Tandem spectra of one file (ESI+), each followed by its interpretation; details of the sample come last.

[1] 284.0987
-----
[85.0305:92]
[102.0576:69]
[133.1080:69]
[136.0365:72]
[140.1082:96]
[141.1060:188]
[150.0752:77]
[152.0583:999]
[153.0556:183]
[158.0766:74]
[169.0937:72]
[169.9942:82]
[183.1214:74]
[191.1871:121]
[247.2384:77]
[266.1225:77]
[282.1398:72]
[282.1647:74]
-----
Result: The ion is C10H14N5O5+. RT = 0.8 min.
Assigned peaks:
  140.1082 = C8H14NO+

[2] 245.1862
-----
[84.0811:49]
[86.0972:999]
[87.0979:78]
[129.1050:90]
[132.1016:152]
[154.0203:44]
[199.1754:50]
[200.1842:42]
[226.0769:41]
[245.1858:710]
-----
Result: C12H25N2O3+; most likely C12H24N2O3 as [M+H]+. No structure assigned. RT = 2.5 min.
Ranked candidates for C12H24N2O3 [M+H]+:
  Leucylleucine, CC(C)CC(N)C(=O)NC(CC(C)C)C(=O)O (0.26)
  H-Leu-Ile-OH, CCC(C)C(NC(=O)C(N)CC(C)C)C(=O)O (0.06)
  H-Ile-Leu-OH, CCC(C)C(N)C(=O)NC(CC(C)C)C(=O)O (0.03)
  other (0.65)
Assigned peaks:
  84.0811 = C5H10N+
  86.0972 = C5H12N+
  132.1016 = C6H14NO2+
  245.1858 = precursor

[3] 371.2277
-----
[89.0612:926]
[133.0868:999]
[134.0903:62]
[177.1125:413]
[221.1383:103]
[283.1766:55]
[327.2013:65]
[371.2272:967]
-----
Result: Octaethylene glycol, OCCOCCOCCOCCOCCOCCOCCOCCO; C16H34O9, [M+H]+. No standard was run. RT = 2.7 min.
Ranked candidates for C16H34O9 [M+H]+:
  Octaethylene glycol, OCCOCCOCCOCCOCCOCCOCCOCCO (0.91)
  other (0.09)
Assigned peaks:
  133.0868 = C6H13O3+
  177.1125 = C8H17O4+
  283.1766 = C12H27O7+ loss of C4H8O2
  371.2272 = precursor

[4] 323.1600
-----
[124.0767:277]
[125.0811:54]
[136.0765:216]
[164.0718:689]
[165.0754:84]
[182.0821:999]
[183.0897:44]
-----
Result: Tentative composition C16H23N2O5+. RT = 3.0 min.
Assigned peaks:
  124.0767 = C7H10NO+
  136.0765 = C8H10NO+
  164.0718 = C9H10NO2+
  182.0821 = C9H12NO3+

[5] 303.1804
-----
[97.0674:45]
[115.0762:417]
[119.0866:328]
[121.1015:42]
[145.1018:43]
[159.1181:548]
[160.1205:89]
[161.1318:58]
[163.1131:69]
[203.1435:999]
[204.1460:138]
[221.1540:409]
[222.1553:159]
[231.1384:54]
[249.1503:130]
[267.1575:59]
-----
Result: C15H27O6+; most likely C15H26O6 as [M+H]+. No structure assigned. RT = 3.1 min.
Assigned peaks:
  115.0762 = C6H11O2+
  119.0866 = C9H11+
  121.1015 = C9H13+
  145.1018 = C11H13+
  159.1181 = C12H15+
  163.1131 = C11H15O+
  203.1435 = C14H19O+
  221.1540 = C14H21O2+ loss of CH6O4
  231.1384 = C15H19O2+ loss of H8O4
  249.1503 = C15H21O3+ loss of 3 H2O

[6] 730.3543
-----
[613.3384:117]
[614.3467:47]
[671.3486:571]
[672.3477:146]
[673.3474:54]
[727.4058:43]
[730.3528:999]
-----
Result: Level 4: C39H45F2N7O5 | [M+H]+. RT = 3.3 min.
Assigned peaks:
  613.3384 = C37H43F2N4O2+
  671.3486 = C38H46FN5O5+•
  672.3477 = C37H44F2N7O3+ loss of C2H2O2
  730.3528 = precursor

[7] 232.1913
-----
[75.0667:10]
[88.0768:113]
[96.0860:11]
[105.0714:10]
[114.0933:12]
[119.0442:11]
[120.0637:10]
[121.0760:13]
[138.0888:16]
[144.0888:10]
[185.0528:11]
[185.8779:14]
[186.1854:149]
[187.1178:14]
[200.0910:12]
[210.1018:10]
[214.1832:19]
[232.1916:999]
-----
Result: The ion is C12H26NO3+. RT = 3.4 min.
Assigned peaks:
  88.0768 = C4H10NO+
  186.1854 = C11H24NO+ loss of CH2O2
  232.1916 = precursor

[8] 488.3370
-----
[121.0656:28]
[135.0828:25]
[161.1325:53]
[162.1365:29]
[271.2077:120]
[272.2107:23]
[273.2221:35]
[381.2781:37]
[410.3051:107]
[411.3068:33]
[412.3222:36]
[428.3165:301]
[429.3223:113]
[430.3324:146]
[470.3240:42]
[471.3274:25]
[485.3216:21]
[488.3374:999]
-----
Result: C29H46NO5+; most likely C29H45NO5 as [M+H]+. No structure assigned. Class: Steroids and steroid derivatives. RT = 4.5 min.
Assigned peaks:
  121.0656 = C8H9O+
  161.1325 = C12H17+
  271.2077 = C19H27O+
  273.2221 = C19H29O+
  410.3051 = C24H42O5+•
  412.3222 = C27H42NO2+ loss of C2H4O3
  428.3165 = C27H42NO3+ loss of C2H4O2
  430.3324 = C27H44NO3+ loss of C2H2O2
  488.3374 = precursor

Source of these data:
Organism: Homo sapiens
Mass spectrometer: maXis
Study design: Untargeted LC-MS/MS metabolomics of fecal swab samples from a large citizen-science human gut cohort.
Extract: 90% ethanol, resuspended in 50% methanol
Clinical group: unhealthy (not otherwise specified)
Material: feces
Dataset: AmericanGut3K dataset
Tags: Fecal
Repository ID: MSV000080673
